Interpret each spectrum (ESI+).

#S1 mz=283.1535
MZ = 135.0806 | abundance = 419 | annotation = C9H11O+; MZ = 163.0754 | abundance = 853 | annotation = C10H11O2+
MZ = 163.1119 | abundance = 538 | annotation = C11H15O+; MZ = 177.0912 | abundance = 547 | annotation = C11H13O2+
MZ = 191.0704 | abundance = 925; MZ = 191.1066 | abundance = 382 | annotation = C12H15O2+
MZ = 205.0864 | abundance = 528 | annotation = C12H13O3+; MZ = 205.1223 | abundance = 999 | annotation = C13H17O2+
MZ = 219.0657 | abundance = 374; MZ = 223.0965 | abundance = 739 | annotation = C12H15O4+
MZ = 233.1172 | abundance = 552 | annotation = C14H17O3+; MZ = 251.0918 | abundance = 723
MZ = 251.1282 | abundance = 503 | annotation = C14H19O4+; MZ = 265.1438 | abundance = 563 | annotation = C15H21O4+
Annotation: C15H23O5+; most likely C15H22O5 as [M+H]+. No structure assigned. Estimated probability 0.94. Observed at 242 s.

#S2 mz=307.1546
MZ = 173.0963 | abundance = 409 | annotation = C12H13O+; MZ = 187.0754 | abundance = 421 | annotation = C12H11O2+
MZ = 187.1118 | abundance = 409 | annotation = C13H15O+; MZ = 201.0911 | abundance = 432 | annotation = C13H13O2+
MZ = 215.1066 | abundance = 407 | annotation = C14H15O2+; MZ = 229.0864 | abundance = 485 | annotation = C14H13O3+
MZ = 229.1223 | abundance = 598 | annotation = C15H17O2+; MZ = 247.0605 | abundance = 612
MZ = 247.0975 | abundance = 674 | annotation = C14H15O4+; MZ = 247.1322 | abundance = 471
MZ = 275.0553 | abundance = 433; MZ = 275.1286 | abundance = 414 | annotation = C16H19O4+
MZ = 289.1440 | abundance = 531 | annotation = C17H21O4+; MZ = 307.1539 | abundance = 999 | annotation = precursor
Annotation: Composition C17H23O5+; not identified further. Estimated probability 0.99. Observed at 243 s.

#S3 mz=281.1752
MZ = 119.0859 | abundance = 78 | annotation = C9H11+; MZ = 147.0806 | abundance = 81 | annotation = C10H11O+
MZ = 161.0599 | abundance = 92; MZ = 161.0962 | abundance = 81 | annotation = C11H13O+
MZ = 175.0756 | abundance = 187; MZ = 175.1117 | abundance = 73 | annotation = C12H15O+
MZ = 175.1483 | abundance = 86 | annotation = C13H19+; MZ = 189.1275 | abundance = 107 | annotation = C13H17O+
MZ = 203.1071 | abundance = 85 | annotation = C13H15O2+; MZ = 203.1433 | abundance = 203 | annotation = C14H19O+
MZ = 221.0812 | abundance = 86; MZ = 231.1382 | abundance = 999 | annotation = C15H19O2+
MZ = 249.1487 | abundance = 212 | annotation = C15H21O3+; MZ = 263.1642 | abundance = 79 | annotation = C16H23O3+
Annotation: C16H25O4+; most likely C16H24O4 as [M+H]+. No structure assigned. Estimated probability 0.95. Observed at 244 s.

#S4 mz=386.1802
MZ = 231.1016 | abundance = 628; MZ = 245.1172 | abundance = 450 | annotation = C15H17O3+
MZ = 259.0970 | abundance = 582 | annotation = C15H15O4+; MZ = 273.1137 | abundance = 609 | annotation = C16H17O4+
MZ = 277.1082 | abundance = 443 | annotation = C15H17O5+; MZ = 291.1244 | abundance = 665 | annotation = C16H19O5+
MZ = 309.1346 | abundance = 433 | annotation = C16H21O6+; MZ = 319.1192 | abundance = 999 | annotation = C17H19O6+
MZ = 333.1711 | abundance = 466; MZ = 337.0918 | abundance = 435
MZ = 337.1299 | abundance = 776 | annotation = C17H21O7+; MZ = 351.1449 | abundance = 762 | annotation = C18H23O7+
MZ = 351.1818 | abundance = 509; MZ = 369.1545 | abundance = 454 | annotation = C18H25O8+
Annotation: C18H28NO8+; most likely C18H24O8 as [M+NH4]+. No structure assigned. Estimated probability 0.95. Observed at 245 s.

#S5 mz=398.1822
MZ = 243.1023 | abundance = 456; MZ = 271.0970 | abundance = 438 | annotation = C16H15O4+
MZ = 285.1491 | abundance = 443 | annotation = C18H21O3+; MZ = 289.1076 | abundance = 431 | annotation = C16H17O5+
MZ = 303.1231 | abundance = 665 | annotation = C17H19O5+; MZ = 303.1592 | abundance = 433 | annotation = C18H23O4+
MZ = 317.1756 | abundance = 491; MZ = 331.1179 | abundance = 560 | annotation = C18H19O6+
MZ = 331.1545 | abundance = 451; MZ = 345.1701 | abundance = 622
MZ = 349.1288 | abundance = 562 | annotation = C18H21O7+; MZ = 363.1439 | abundance = 999 | annotation = C19H23O7+
MZ = 363.1818 | abundance = 733; MZ = 381.1550 | abundance = 609 | annotation = C19H25O8+
Annotation: C19H28NO8+; most likely C19H24O8 as [M+NH4]+. No structure assigned. Estimated probability 0.96. Observed at 246 s.

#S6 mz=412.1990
MZ = 99.0446 | abundance = 471 | annotation = C5H7O2+; MZ = 285.0765 | abundance = 419
MZ = 285.1131 | abundance = 481 | annotation = C17H17O4+; MZ = 299.1281 | abundance = 603 | annotation = C18H19O4+
MZ = 303.0863 | abundance = 435; MZ = 317.1020 | abundance = 461 | annotation = C17H17O6+
MZ = 317.1393 | abundance = 706 | annotation = C18H21O5+; MZ = 331.1548 | abundance = 448 | annotation = C19H23O5+
MZ = 345.1343 | abundance = 616 | annotation = C19H21O6+; MZ = 359.1500 | abundance = 475 | annotation = C20H23O6+
MZ = 359.1844 | abundance = 450; MZ = 363.1074 | abundance = 485
MZ = 363.1453 | abundance = 597 | annotation = C19H23O7+; MZ = 377.1596 | abundance = 999 | annotation = C20H25O7+
Annotation: C20H30NO8+; most likely C20H26O8 as [M+NH4]+. No structure assigned. Estimated probability 0.95. Observed at 248 s.

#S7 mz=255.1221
MZ = 107.0860 | abundance = 377 | annotation = C8H11+; MZ = 135.0443 | abundance = 272 | annotation = C8H7O2+
MZ = 135.0806 | abundance = 883 | annotation = C9H11O+; MZ = 149.0963 | abundance = 289 | annotation = C10H13O+
MZ = 163.0390 | abundance = 293; MZ = 163.0755 | abundance = 842 | annotation = C10H11O2+
MZ = 167.0705 | abundance = 308 | annotation = C9H11O3+; MZ = 177.0912 | abundance = 485 | annotation = C11H13O2+
MZ = 181.0863 | abundance = 391 | annotation = C10H13O3+; MZ = 191.0704 | abundance = 321 | annotation = C11H11O3+
MZ = 195.0654 | abundance = 624 | annotation = C10H11O4+; MZ = 195.1017 | abundance = 929 | annotation = C11H15O3+
MZ = 223.0623 | abundance = 273; MZ = 223.0967 | abundance = 999 | annotation = C12H15O4+
Annotation: Composition C13H19O5+; not identified further. Estimated probability 1.00. Observed at 249 s.

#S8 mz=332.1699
MZ = 163.0756 | abundance = 446 | annotation = C10H11O2+; MZ = 177.0912 | abundance = 473 | annotation = C11H13O2+
MZ = 195.1017 | abundance = 437 | annotation = C11H15O3+; MZ = 205.0861 | abundance = 697 | annotation = C12H13O3+
MZ = 223.0613 | abundance = 372; MZ = 223.0964 | abundance = 759 | annotation = C12H15O4+
MZ = 233.0814 | abundance = 454 | annotation = C13H13O4+; MZ = 237.1123 | abundance = 611 | annotation = C13H17O4+
MZ = 251.0913 | abundance = 610 | annotation = C13H15O5+; MZ = 255.1229 | abundance = 357 | annotation = C13H19O5+
MZ = 265.1076 | abundance = 873 | annotation = C14H17O5+; MZ = 283.0818 | abundance = 384
MZ = 283.1181 | abundance = 999 | annotation = C14H19O6+; MZ = 297.1341 | abundance = 392 | annotation = C15H21O6+
Annotation: C15H26NO7+; most likely C15H22O7 as [M+NH4]+. No structure assigned. Estimated probability 0.96. Observed at 250 s.

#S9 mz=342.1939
MZ = 205.0859 | abundance = 440; MZ = 229.1227 | abundance = 439 | annotation = C15H17O2+
MZ = 233.0813 | abundance = 541; MZ = 247.0970 | abundance = 569 | annotation = C14H15O4+
MZ = 247.1331 | abundance = 558 | annotation = C15H19O3+; MZ = 261.1487 | abundance = 420 | annotation = C16H21O3+
MZ = 265.1077 | abundance = 475 | annotation = C14H17O5+; MZ = 275.0922 | abundance = 392
MZ = 275.1284 | abundance = 725 | annotation = C16H19O4+; MZ = 293.1024 | abundance = 725
MZ = 293.1388 | abundance = 545 | annotation = C16H21O5+; MZ = 307.1180 | abundance = 510
MZ = 307.1546 | abundance = 999 | annotation = C17H23O5+; MZ = 325.1648 | abundance = 596 | annotation = C17H25O6+
Annotation: C17H28NO6+; most likely C17H24O6 as [M+NH4]+. No structure assigned. Estimated probability 0.98. Observed at 251 s.

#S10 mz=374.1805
MZ = 219.1017 | abundance = 543; MZ = 233.0808 | abundance = 473
MZ = 247.0967 | abundance = 999 | annotation = C14H15O4+; MZ = 251.0919 | abundance = 402
MZ = 261.1128 | abundance = 412 | annotation = C15H17O4+; MZ = 265.0714 | abundance = 450
MZ = 265.1075 | abundance = 695 | annotation = C14H17O5+; MZ = 275.0920 | abundance = 549 | annotation = C15H15O5+
MZ = 279.1230 | abundance = 743 | annotation = C15H19O5+; MZ = 293.1024 | abundance = 506 | annotation = C15H17O6+
MZ = 307.1181 | abundance = 859 | annotation = C16H19O6+; MZ = 307.1541 | abundance = 430
MZ = 325.1287 | abundance = 878 | annotation = C16H21O7+; MZ = 339.1441 | abundance = 483 | annotation = C17H23O7+
Annotation: C17H28NO8+; most likely C17H24O8 as [M+NH4]+. No structure assigned. Estimated probability 0.99. Observed at 252 s.

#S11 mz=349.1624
MZ = 135.0806 | abundance = 268 | annotation = C9H11O+; MZ = 211.1122 | abundance = 274 | annotation = C15H15O+
MZ = 229.0854 | abundance = 248 | annotation = C14H13O3+; MZ = 243.1383 | abundance = 285 | annotation = C16H19O2+
MZ = 257.0808 | abundance = 284; MZ = 271.0975 | abundance = 283 | annotation = C16H15O4+
MZ = 271.1334 | abundance = 418 | annotation = C17H19O3+; MZ = 289.1074 | abundance = 254 | annotation = C16H17O5+
MZ = 289.1442 | abundance = 314 | annotation = C17H21O4+; MZ = 303.1594 | abundance = 255 | annotation = C18H23O4+
MZ = 317.1367 | abundance = 298; MZ = 331.1544 | abundance = 432 | annotation = C19H23O5+
MZ = 331.1914 | abundance = 309; MZ = 349.1642 | abundance = 999 | annotation = precursor
Annotation: Composition C19H25O6+; not identified further. Estimated probability 1.00. Observed at 252 s.

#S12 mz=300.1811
MZ = 107.0859 | abundance = 82 | annotation = C8H11+; MZ = 113.0601 | abundance = 91 | annotation = C6H9O2+
MZ = 163.1118 | abundance = 65 | annotation = C11H15O+; MZ = 181.0861 | abundance = 205 | annotation = C10H13O3+
MZ = 181.1220 | abundance = 99 | annotation = C11H17O2+; MZ = 205.1224 | abundance = 126 | annotation = C13H17O2+
MZ = 207.1018 | abundance = 97 | annotation = C12H15O3+; MZ = 219.1379 | abundance = 72 | annotation = C14H19O2+
MZ = 223.1329 | abundance = 358 | annotation = C13H19O3+; MZ = 225.1122 | abundance = 233 | annotation = C12H17O4+
MZ = 237.1486 | abundance = 107 | annotation = C14H21O3+; MZ = 247.1332 | abundance = 86 | annotation = C15H19O3+
MZ = 265.1435 | abundance = 455 | annotation = C15H21O4+; MZ = 283.1539 | abundance = 999 | annotation = C15H23O5+
Annotation: C15H26NO5+; most likely C15H22O5 as [M+NH4]+. No structure assigned. Estimated probability 0.98. Observed at 252 s.

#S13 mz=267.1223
MZ = 105.0703 | abundance = 171 | annotation = C8H9+; MZ = 119.0858 | abundance = 181 | annotation = C9H11+
MZ = 133.1013 | abundance = 999 | annotation = C10H13+; MZ = 147.0805 | abundance = 234 | annotation = C10H11O+
MZ = 161.0962 | abundance = 192 | annotation = C11H13O+; MZ = 175.0754 | abundance = 221 | annotation = C11H11O2+
MZ = 179.1067 | abundance = 144 | annotation = C11H15O2+; MZ = 189.0912 | abundance = 235 | annotation = C12H13O2+
MZ = 207.0654 | abundance = 161 | annotation = C11H11O4+; MZ = 207.1015 | abundance = 283 | annotation = C12H15O3+
MZ = 231.1383 | abundance = 149; MZ = 235.0966 | abundance = 198 | annotation = C13H15O4+
MZ = 249.1487 | abundance = 327; MZ = 267.1217 | abundance = 196 | annotation = precursor
Annotation: Composition C14H19O5+; not identified further. Estimated probability 0.99. Observed at 252 s.

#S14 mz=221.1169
MZ = 83.0498 | abundance = 126 | annotation = C5H7O+; MZ = 85.0290 | abundance = 329 | annotation = C4H5O2+
MZ = 105.0703 | abundance = 76 | annotation = C8H9+; MZ = 119.0858 | abundance = 85 | annotation = C9H11+
MZ = 133.1014 | abundance = 106 | annotation = C10H13+; MZ = 137.0962 | abundance = 237 | annotation = C9H13O+
MZ = 147.0806 | abundance = 67 | annotation = C10H11O+; MZ = 161.0600 | abundance = 141 | annotation = C10H9O2+
MZ = 161.0962 | abundance = 999 | annotation = C11H13O+; MZ = 163.0755 | abundance = 135 | annotation = C10H11O2+
MZ = 165.0548 | abundance = 522 | annotation = C9H9O3+; MZ = 189.0547 | abundance = 101
MZ = 203.1067 | abundance = 461 | annotation = C13H15O2+; MZ = 221.1173 | abundance = 243 | annotation = precursor
Annotation: Composition C13H17O3+; not identified further. Estimated probability 1.00. Observed at 253 s.

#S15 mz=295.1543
MZ = 161.0962 | abundance = 450 | annotation = C11H13O+; MZ = 175.0755 | abundance = 999 | annotation = C11H11O2+
MZ = 175.1117 | abundance = 469 | annotation = C12H15O+; MZ = 189.0912 | abundance = 550 | annotation = C12H13O2+
MZ = 189.1276 | abundance = 414 | annotation = C13H17O+; MZ = 203.0704 | abundance = 790
MZ = 203.1067 | abundance = 465 | annotation = C13H15O2+; MZ = 217.0869 | abundance = 480 | annotation = C13H13O3+
MZ = 217.1225 | abundance = 702 | annotation = C14H17O2+; MZ = 235.0966 | abundance = 700 | annotation = C13H15O4+
MZ = 235.1322 | abundance = 488; MZ = 263.0920 | abundance = 464
MZ = 263.1283 | abundance = 526 | annotation = C15H19O4+; MZ = 295.1541 | abundance = 448 | annotation = precursor
Annotation: C16H23O5+; most likely C16H22O5 as [M+H]+. No structure assigned. Estimated probability 0.85. Observed at 254 s.

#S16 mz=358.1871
MZ = 189.0909 | abundance = 477 | annotation = C12H13O2+; MZ = 203.1071 | abundance = 637
MZ = 221.0813 | abundance = 437; MZ = 231.0659 | abundance = 409
MZ = 231.1016 | abundance = 733 | annotation = C14H15O3+; MZ = 245.1171 | abundance = 483 | annotation = C15H17O3+
MZ = 249.0758 | abundance = 581; MZ = 249.1123 | abundance = 469 | annotation = C14H17O4+
MZ = 263.1284 | abundance = 773 | annotation = C15H19O4+; MZ = 281.1389 | abundance = 475 | annotation = C15H21O5+
MZ = 291.1233 | abundance = 904 | annotation = C16H19O5+; MZ = 309.0969 | abundance = 436
MZ = 309.1336 | abundance = 999 | annotation = C16H21O6+; MZ = 323.1494 | abundance = 673 | annotation = C17H23O6+
Annotation: Composition C17H28NO7+; not identified further. Likely class: Prenol lipids. Estimated probability 1.00. Observed at 258 s.

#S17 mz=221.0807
MZ = 105.0703 | abundance = 112 | annotation = C8H9+; MZ = 119.0858 | abundance = 131 | annotation = C9H11+
MZ = 133.0650 | abundance = 89 | annotation = C9H9O+; MZ = 133.1013 | abundance = 144 | annotation = C10H13+
MZ = 147.0443 | abundance = 166 | annotation = C9H7O2+; MZ = 161.0599 | abundance = 222 | annotation = C10H9O2+
MZ = 161.0963 | abundance = 260; MZ = 161.1326 | abundance = 86
MZ = 175.1119 | abundance = 91; MZ = 189.0548 | abundance = 999 | annotation = C11H9O3+
MZ = 189.0904 | abundance = 96; MZ = 203.1066 | abundance = 86
MZ = 207.0654 | abundance = 485 | annotation = C11H11O4+; MZ = 221.0812 | abundance = 268 | annotation = precursor
Annotation: Composition C12H13O4+; not identified further. Estimated probability 1.00. Observed at 259 s.

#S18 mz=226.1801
MZ = 81.0706 | abundance = 335 | annotation = C6H9+; MZ = 83.0863 | abundance = 265 | annotation = C6H11+
MZ = 93.0704 | abundance = 139 | annotation = C7H9+; MZ = 95.0860 | abundance = 276 | annotation = C7H11+
MZ = 97.1018 | abundance = 192 | annotation = C7H13+; MZ = 107.0861 | abundance = 251 | annotation = C8H11+
MZ = 109.1016 | abundance = 147 | annotation = C8H13+; MZ = 121.1016 | abundance = 238 | annotation = C9H13+
MZ = 124.0761 | abundance = 213 | annotation = C7H10NO+; MZ = 163.1483 | abundance = 430 | annotation = C12H19+
MZ = 166.1226 | abundance = 452 | annotation = C10H16NO+; MZ = 180.1749 | abundance = 860 | annotation = C12H22N+
MZ = 208.1699 | abundance = 186 | annotation = C13H22NO+; MZ = 226.1804 | abundance = 999 | annotation = precursor
Annotation: Composition C13H24NO2+; not identified further. Estimated probability 1.00. Observed at 261 s.

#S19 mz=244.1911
MZ = 81.0706 | abundance = 101 | annotation = C6H9+; MZ = 83.0863 | abundance = 84 | annotation = C6H11+
MZ = 95.0862 | abundance = 100 | annotation = C7H11+; MZ = 107.0861 | abundance = 88 | annotation = C8H11+
MZ = 121.1015 | abundance = 104 | annotation = C9H13+; MZ = 149.0964 | abundance = 118 | annotation = C10H13O+
MZ = 163.1482 | abundance = 177 | annotation = C12H19+; MZ = 177.0913 | abundance = 135
MZ = 180.1750 | abundance = 343 | annotation = C12H22N+; MZ = 181.1588 | abundance = 70 | annotation = C12H21O+
MZ = 195.1023 | abundance = 70; MZ = 208.1699 | abundance = 130 | annotation = C13H22NO+
MZ = 209.1182 | abundance = 73; MZ = 226.1805 | abundance = 999 | annotation = C13H24NO2+
Annotation: C13H26NO3+; most likely C13H25NO3 as [M+H]+. No structure assigned. Likely class: Fatty Acyls. Estimated probability 0.96. Observed at 261 s.
Candidates for C13H25NO3 [M+H]+, with the chance of each: 13-amino-13-oxotridecanoic acid, NC(=O)CCCCCCCCCCCC(=O)O (in silico), p=21% | none of these, p=79%

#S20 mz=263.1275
MZ = 145.1014 | abundance = 179 | annotation = C11H13+; MZ = 175.0755 | abundance = 189 | annotation = C11H11O2+
MZ = 175.1118 | abundance = 178 | annotation = C12H15O+; MZ = 189.0552 | abundance = 320 | annotation = C11H9O3+
MZ = 189.0913 | abundance = 213 | annotation = C12H13O2+; MZ = 189.1278 | abundance = 192 | annotation = C13H17O+
MZ = 203.0704 | abundance = 350 | annotation = C12H11O3+; MZ = 203.1069 | abundance = 456 | annotation = C13H15O2+
MZ = 203.1434 | abundance = 217; MZ = 217.1226 | abundance = 222 | annotation = C14H17O2+
MZ = 231.0656 | abundance = 322; MZ = 231.1013 | abundance = 222 | annotation = C14H15O3+
MZ = 245.1177 | abundance = 245 | annotation = C15H17O3+; MZ = 263.1285 | abundance = 999 | annotation = precursor
Annotation: Composition C15H19O4+; not identified further. Estimated probability 1.00. Observed at 262 s.

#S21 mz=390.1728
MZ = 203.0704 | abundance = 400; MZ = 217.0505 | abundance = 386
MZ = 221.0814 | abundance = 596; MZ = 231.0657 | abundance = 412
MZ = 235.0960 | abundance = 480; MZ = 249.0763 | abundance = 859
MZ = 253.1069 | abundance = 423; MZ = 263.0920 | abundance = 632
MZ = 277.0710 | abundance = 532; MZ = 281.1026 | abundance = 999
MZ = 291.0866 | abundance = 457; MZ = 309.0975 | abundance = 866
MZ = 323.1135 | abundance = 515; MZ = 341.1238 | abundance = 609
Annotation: Unassigned. Observed at 263 s.

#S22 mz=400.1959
MZ = 175.0750 | abundance = 415 | annotation = C11H11O2+; MZ = 245.1175 | abundance = 544
MZ = 259.1319 | abundance = 412; MZ = 273.1128 | abundance = 738 | annotation = C16H17O4+
MZ = 291.0871 | abundance = 419; MZ = 291.1234 | abundance = 603 | annotation = C16H19O5+
MZ = 305.1388 | abundance = 854 | annotation = C17H21O5+; MZ = 315.1595 | abundance = 469
MZ = 319.1186 | abundance = 656 | annotation = C17H19O6+; MZ = 333.1336 | abundance = 883 | annotation = C18H21O6+
MZ = 333.1703 | abundance = 447; MZ = 351.1445 | abundance = 999 | annotation = C18H23O7+
MZ = 365.1586 | abundance = 535 | annotation = C19H25O7+; MZ = 365.1988 | abundance = 430
Annotation: C19H30NO8+; most likely C19H26O8 as [M+NH4]+. No structure assigned. Estimated probability 0.90. Observed at 264 s.

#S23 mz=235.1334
MZ = 105.0704 | abundance = 226 | annotation = C8H9+; MZ = 119.0859 | abundance = 400 | annotation = C9H11+
MZ = 133.1014 | abundance = 364 | annotation = C10H13+; MZ = 147.0806 | abundance = 208 | annotation = C10H11O+
MZ = 147.1171 | abundance = 365 | annotation = C11H15+; MZ = 151.0755 | abundance = 874 | annotation = C9H11O2+
MZ = 157.1013 | abundance = 237 | annotation = C12H13+; MZ = 159.1170 | abundance = 253 | annotation = C12H15+
MZ = 161.0963 | abundance = 348 | annotation = C11H13O+; MZ = 175.0758 | abundance = 441 | annotation = C11H11O2+
MZ = 175.1118 | abundance = 571 | annotation = C12H15O+; MZ = 203.1069 | abundance = 358 | annotation = C13H15O2+
MZ = 217.1586 | abundance = 396; MZ = 235.1334 | abundance = 999 | annotation = precursor
Annotation: Composition C14H19O3+; not identified further. Estimated probability 1.00. Observed at 265 s.

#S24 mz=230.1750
MZ = 79.0550 | abundance = 48 | annotation = C6H7+; MZ = 81.0706 | abundance = 60 | annotation = C6H9+
MZ = 93.0705 | abundance = 75 | annotation = C7H9+; MZ = 95.0861 | abundance = 58 | annotation = C7H11+
MZ = 97.0654 | abundance = 69 | annotation = C6H9O+; MZ = 107.0859 | abundance = 105 | annotation = C8H11+
MZ = 121.1015 | abundance = 51 | annotation = C9H13+; MZ = 135.1171 | abundance = 381 | annotation = C10H15+
MZ = 152.1436 | abundance = 197 | annotation = C10H18N+; MZ = 153.1276 | abundance = 254 | annotation = C10H17O+
MZ = 163.1121 | abundance = 81 | annotation = C11H15O+; MZ = 170.1543 | abundance = 68 | annotation = C10H20NO+
MZ = 180.1386 | abundance = 127 | annotation = C11H18NO+; MZ = 198.1492 | abundance = 999 | annotation = C11H20NO2+
Annotation: C12H24NO3+; most likely C12H23NO3 as [M+H]+. No structure assigned. Likely class: Fatty Acyls. Estimated probability 1.00. Observed at 265 s.

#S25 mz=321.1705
MZ = 173.0960 | abundance = 380 | annotation = C12H13O+; MZ = 201.0916 | abundance = 401 | annotation = C13H13O2+
MZ = 229.0502 | abundance = 344; MZ = 229.0862 | abundance = 409
MZ = 229.1223 | abundance = 358 | annotation = C15H17O2+; MZ = 233.1175 | abundance = 558 | annotation = C14H17O3+
MZ = 243.1015 | abundance = 337 | annotation = C15H15O3+; MZ = 243.1385 | abundance = 448 | annotation = C16H19O2+
MZ = 261.0765 | abundance = 426; MZ = 261.1132 | abundance = 419 | annotation = C15H17O4+
MZ = 261.1483 | abundance = 348 | annotation = C16H21O3+; MZ = 289.1083 | abundance = 367
MZ = 303.1601 | abundance = 385 | annotation = C18H23O4+; MZ = 321.1697 | abundance = 999 | annotation = precursor
Annotation: Composition C18H25O5+; not identified further. Estimated probability 0.94. Observed at 266 s.

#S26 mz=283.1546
MZ = 109.0652 | abundance = 544 | annotation = C7H9O+; MZ = 149.0600 | abundance = 307 | annotation = C9H9O2+
MZ = 163.0755 | abundance = 171 | annotation = C10H11O2+; MZ = 163.1119 | abundance = 228 | annotation = C11H15O+
MZ = 183.1018 | abundance = 284 | annotation = C10H15O3+; MZ = 191.0706 | abundance = 232
MZ = 191.1069 | abundance = 316 | annotation = C12H15O2+; MZ = 205.1226 | abundance = 239 | annotation = C13H17O2+
MZ = 209.0810 | abundance = 999 | annotation = C11H13O4+; MZ = 223.0967 | abundance = 154 | annotation = C12H15O4+
MZ = 223.1327 | abundance = 271 | annotation = C13H19O3+; MZ = 227.0916 | abundance = 833 | annotation = C11H15O5+
MZ = 251.1279 | abundance = 225 | annotation = C14H19O4+; MZ = 265.1436 | abundance = 797 | annotation = C15H21O4+
Annotation: Composition C15H23O5+; not identified further. Estimated probability 1.00. Observed at 267 s.

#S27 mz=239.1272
MZ = 105.0340 | abundance = 999 | annotation = C7H5O+; MZ = 105.0703 | abundance = 67 | annotation = C8H9+
MZ = 119.0859 | abundance = 102 | annotation = C9H11+; MZ = 123.0807 | abundance = 122 | annotation = C8H11O+
MZ = 133.1014 | abundance = 106 | annotation = C10H13+; MZ = 151.0754 | abundance = 88 | annotation = C9H11O2+
MZ = 161.0963 | abundance = 126 | annotation = C11H13O+; MZ = 163.0755 | abundance = 787 | annotation = C10H11O2+
MZ = 165.0913 | abundance = 88 | annotation = C10H13O2+; MZ = 179.0705 | abundance = 115 | annotation = C10H11O3+
MZ = 179.1068 | abundance = 219 | annotation = C11H15O2+; MZ = 207.1017 | abundance = 166 | annotation = C12H15O3+
MZ = 221.1177 | abundance = 70 | annotation = C13H17O3+; MZ = 239.1278 | abundance = 86 | annotation = precursor
Annotation: Composition C13H19O4+; not identified further. Estimated probability 0.93. Observed at 267 s.

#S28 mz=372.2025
MZ = 203.1069 | abundance = 389 | annotation = C13H15O2+; MZ = 217.0870 | abundance = 368
MZ = 217.1227 | abundance = 407; MZ = 235.0973 | abundance = 382
MZ = 245.1175 | abundance = 612 | annotation = C15H17O3+; MZ = 259.1338 | abundance = 498 | annotation = C16H19O3+
MZ = 263.0923 | abundance = 554; MZ = 263.1283 | abundance = 420 | annotation = C15H19O4+
MZ = 273.1126 | abundance = 441 | annotation = C16H17O4+; MZ = 277.1443 | abundance = 562 | annotation = C16H21O4+
MZ = 305.1390 | abundance = 999 | annotation = C17H21O5+; MZ = 323.1129 | abundance = 622
MZ = 323.1494 | abundance = 800 | annotation = C17H23O6+; MZ = 337.1653 | abundance = 433 | annotation = C18H25O6+
Annotation: C18H30NO7+; most likely C18H26O7 as [M+NH4]+. No structure assigned. Estimated probability 0.98. Observed at 267 s.

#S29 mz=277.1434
MZ = 175.1119 | abundance = 321 | annotation = C12H15O+; MZ = 189.0912 | abundance = 383 | annotation = C12H13O2+
MZ = 199.1123 | abundance = 345 | annotation = C14H15O+; MZ = 203.0341 | abundance = 442
MZ = 203.0704 | abundance = 327 | annotation = C12H11O3+; MZ = 203.1065 | abundance = 338 | annotation = C13H15O2+
MZ = 217.0507 | abundance = 526; MZ = 217.0857 | abundance = 891 | annotation = C13H13O3+
MZ = 217.1217 | abundance = 641; MZ = 245.0448 | abundance = 560
MZ = 245.0906 | abundance = 444; MZ = 245.1182 | abundance = 396 | annotation = C15H17O3+
MZ = 259.1330 | abundance = 411 | annotation = C16H19O3+; MZ = 277.1436 | abundance = 999 | annotation = precursor
Annotation: Composition C16H21O4+; not identified further. Estimated probability 1.00. Observed at 267 s.

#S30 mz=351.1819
MZ = 93.0704 | abundance = 601 | annotation = C7H9+; MZ = 133.1015 | abundance = 603 | annotation = C10H13+
MZ = 213.0914 | abundance = 701; MZ = 213.1269 | abundance = 641 | annotation = C15H17O+
MZ = 231.1015 | abundance = 861 | annotation = C14H15O3+; MZ = 259.0969 | abundance = 995
MZ = 259.1329 | abundance = 712 | annotation = C16H19O3+; MZ = 273.1491 | abundance = 999 | annotation = C17H21O3+
MZ = 291.1228 | abundance = 635 | annotation = C16H19O5+; MZ = 291.1598 | abundance = 634 | annotation = C17H23O4+
MZ = 319.1179 | abundance = 700; MZ = 319.1546 | abundance = 661 | annotation = C18H23O5+
MZ = 333.1702 | abundance = 797 | annotation = C19H25O5+; MZ = 351.1801 | abundance = 944 | annotation = precursor
Annotation: Composition C19H27O6+; not identified further. Estimated probability 0.97. Observed at 270 s.

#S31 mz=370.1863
MZ = 215.1063 | abundance = 462; MZ = 233.1170 | abundance = 469 | annotation = C14H17O3+
MZ = 243.1012 | abundance = 547 | annotation = C15H15O3+; MZ = 261.0773 | abundance = 535
MZ = 261.1126 | abundance = 784 | annotation = C15H17O4+; MZ = 275.1284 | abundance = 708 | annotation = C16H19O4+
MZ = 293.1387 | abundance = 544 | annotation = C16H21O5+; MZ = 303.1232 | abundance = 633 | annotation = C17H19O5+
MZ = 303.1597 | abundance = 663; MZ = 321.0973 | abundance = 440
MZ = 321.1339 | abundance = 999 | annotation = C17H21O6+; MZ = 335.1490 | abundance = 580 | annotation = C18H23O6+
MZ = 335.1862 | abundance = 677; MZ = 353.1597 | abundance = 464 | annotation = C18H25O7+
Annotation: C18H28NO7+; most likely C18H24O7 as [M+NH4]+. No structure assigned. Estimated probability 0.97. Observed at 273 s.

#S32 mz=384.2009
MZ = 229.1225 | abundance = 522; MZ = 257.1180 | abundance = 520 | annotation = C16H17O3+
MZ = 275.0919 | abundance = 458; MZ = 275.1285 | abundance = 491 | annotation = C16H19O4+
MZ = 289.1081 | abundance = 393 | annotation = C16H17O5+; MZ = 289.1439 | abundance = 748 | annotation = C17H21O4+
MZ = 303.0866 | abundance = 323; MZ = 303.1232 | abundance = 360 | annotation = C17H19O5+
MZ = 307.1546 | abundance = 403 | annotation = C17H23O5+; MZ = 317.1391 | abundance = 767 | annotation = C18H21O5+
MZ = 335.1121 | abundance = 330; MZ = 335.1498 | abundance = 999 | annotation = C18H23O6+
MZ = 349.1652 | abundance = 563 | annotation = C19H25O6+; MZ = 367.1752 | abundance = 493 | annotation = C19H27O7+
Annotation: C19H30NO7+; most likely C19H26O7 as [M+NH4]+. No structure assigned. Estimated probability 0.95. Observed at 274 s.

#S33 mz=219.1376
MZ = 91.0548 | abundance = 28; MZ = 105.0704 | abundance = 52 | annotation = C8H9+
MZ = 117.0703 | abundance = 216 | annotation = C9H9+; MZ = 121.0651 | abundance = 190 | annotation = C8H9O+
MZ = 131.0858 | abundance = 64 | annotation = C10H11+; MZ = 145.0650 | abundance = 31
MZ = 159.1170 | abundance = 999 | annotation = C12H15+; MZ = 177.0912 | abundance = 524 | annotation = C11H13O2+
MZ = 191.1068 | abundance = 57 | annotation = C12H15O2+; MZ = 219.1381 | abundance = 84 | annotation = precursor
Annotation: Composition C14H19O2+; not identified further. Estimated probability 1.00. Observed at 277 s.

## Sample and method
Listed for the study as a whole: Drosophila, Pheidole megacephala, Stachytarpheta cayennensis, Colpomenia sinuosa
MS platform: Q Exactive
Run details: method: C18 reverse phase, positive mode, Q Exactive; latitude and longitude as deposited: 21.64 N, 158.06 W; material: seawater dissolved organic matter; extract: methanol (100%)
Project: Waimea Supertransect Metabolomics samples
